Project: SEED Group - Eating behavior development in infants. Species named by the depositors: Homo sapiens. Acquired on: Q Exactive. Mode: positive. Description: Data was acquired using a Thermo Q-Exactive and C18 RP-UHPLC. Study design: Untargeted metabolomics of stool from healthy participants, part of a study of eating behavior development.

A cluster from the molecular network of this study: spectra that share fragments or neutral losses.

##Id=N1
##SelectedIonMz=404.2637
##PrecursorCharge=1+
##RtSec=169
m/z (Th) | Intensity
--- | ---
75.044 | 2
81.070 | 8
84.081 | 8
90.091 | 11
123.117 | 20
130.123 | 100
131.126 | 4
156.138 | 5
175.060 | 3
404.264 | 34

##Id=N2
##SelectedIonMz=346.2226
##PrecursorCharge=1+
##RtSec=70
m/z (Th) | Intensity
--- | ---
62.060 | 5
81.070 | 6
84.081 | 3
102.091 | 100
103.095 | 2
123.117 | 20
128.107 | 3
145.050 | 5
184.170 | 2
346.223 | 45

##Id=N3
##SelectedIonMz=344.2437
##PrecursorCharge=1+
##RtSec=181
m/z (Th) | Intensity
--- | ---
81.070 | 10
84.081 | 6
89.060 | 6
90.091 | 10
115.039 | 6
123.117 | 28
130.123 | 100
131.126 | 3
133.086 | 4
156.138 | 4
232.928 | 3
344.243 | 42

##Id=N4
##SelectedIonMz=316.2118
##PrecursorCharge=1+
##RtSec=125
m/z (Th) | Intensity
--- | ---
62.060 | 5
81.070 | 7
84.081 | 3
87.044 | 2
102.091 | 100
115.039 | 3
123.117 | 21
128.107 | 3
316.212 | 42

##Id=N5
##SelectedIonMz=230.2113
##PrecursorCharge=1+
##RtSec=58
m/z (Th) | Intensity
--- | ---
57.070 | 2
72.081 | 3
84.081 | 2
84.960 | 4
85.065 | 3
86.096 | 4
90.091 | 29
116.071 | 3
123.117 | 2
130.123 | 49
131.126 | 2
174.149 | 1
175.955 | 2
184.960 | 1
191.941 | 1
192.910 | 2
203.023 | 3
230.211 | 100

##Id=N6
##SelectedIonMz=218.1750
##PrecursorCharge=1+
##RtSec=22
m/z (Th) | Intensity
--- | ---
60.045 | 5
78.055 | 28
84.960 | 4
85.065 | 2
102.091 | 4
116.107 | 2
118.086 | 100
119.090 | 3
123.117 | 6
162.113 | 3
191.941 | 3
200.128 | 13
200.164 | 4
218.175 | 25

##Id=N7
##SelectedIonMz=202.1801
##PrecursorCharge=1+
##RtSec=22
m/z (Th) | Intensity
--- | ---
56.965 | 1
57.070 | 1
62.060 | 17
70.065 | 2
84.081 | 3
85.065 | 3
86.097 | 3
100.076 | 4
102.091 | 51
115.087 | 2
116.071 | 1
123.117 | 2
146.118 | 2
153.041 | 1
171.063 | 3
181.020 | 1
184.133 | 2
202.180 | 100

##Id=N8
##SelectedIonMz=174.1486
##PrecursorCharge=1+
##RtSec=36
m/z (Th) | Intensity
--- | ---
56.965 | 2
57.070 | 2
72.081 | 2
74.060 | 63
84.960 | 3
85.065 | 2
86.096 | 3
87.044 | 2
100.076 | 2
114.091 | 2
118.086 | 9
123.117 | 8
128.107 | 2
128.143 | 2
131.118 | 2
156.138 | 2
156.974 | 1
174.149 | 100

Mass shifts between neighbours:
N6 = N8 +C2H4O (44.026)
N7 = N8 +C2H4 (28.031)
N5 = N7 +C2H4 (28.031)
N2 = N7 +C6H8O4 (144.043)
N1 = N5 +C7H10O5 (174.052)
N2 = N4 +CH2O (30.011)
N1 = N3 +C2H4O2 (60.020)

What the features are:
N8: Level 3: C9H19NO2 | [M+H]+ | CC1(C)CC(O)CC(C)(C)N1O or isomer
N6: Likely formula C11H23NO3 ([M+H]+, ion C11H24NO3+).
N7: Level 3: C11H23NO2 | [M+H]+ | 4-Hydroxy-1-(2-hydroxyethyl)-2,2,6,6-tetramethylpiperidine or isomer | C1C(O)CC(C)(C)N(CCO)C1(C)C
N5: Peaks explained: 130.123 C7H16NO+, 90.091 C4H12NO+, 86.096 C5H12N+. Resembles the [M+H]+ spectrum of 4-Hydroxy-1-(2-hydroxyethyl)-2,2,6,6-tetramethylpiperidine (CC1(C)CC(O)CC(C)(C)N1CCO, m/z 202.1802); the precursor differs by +C2H4. That gives C13H27NO2 ([M+H]+). The formula is firmer than the structure.
N2: Composition C17H32NO6+; not identified further.
N1: Ion formula probably C20H38NO7+.
N4: Likely formula C16H29NO5 ([M+H]+, ion C16H30NO5+).
N3: Fragments: 130.123 C7H16NO+, 123.117 C9H15+, 90.091 C4H12NO+, 81.070 C6H9+. Likely formula C18H33NO5 ([M+H]+, ion C18H34NO5+).
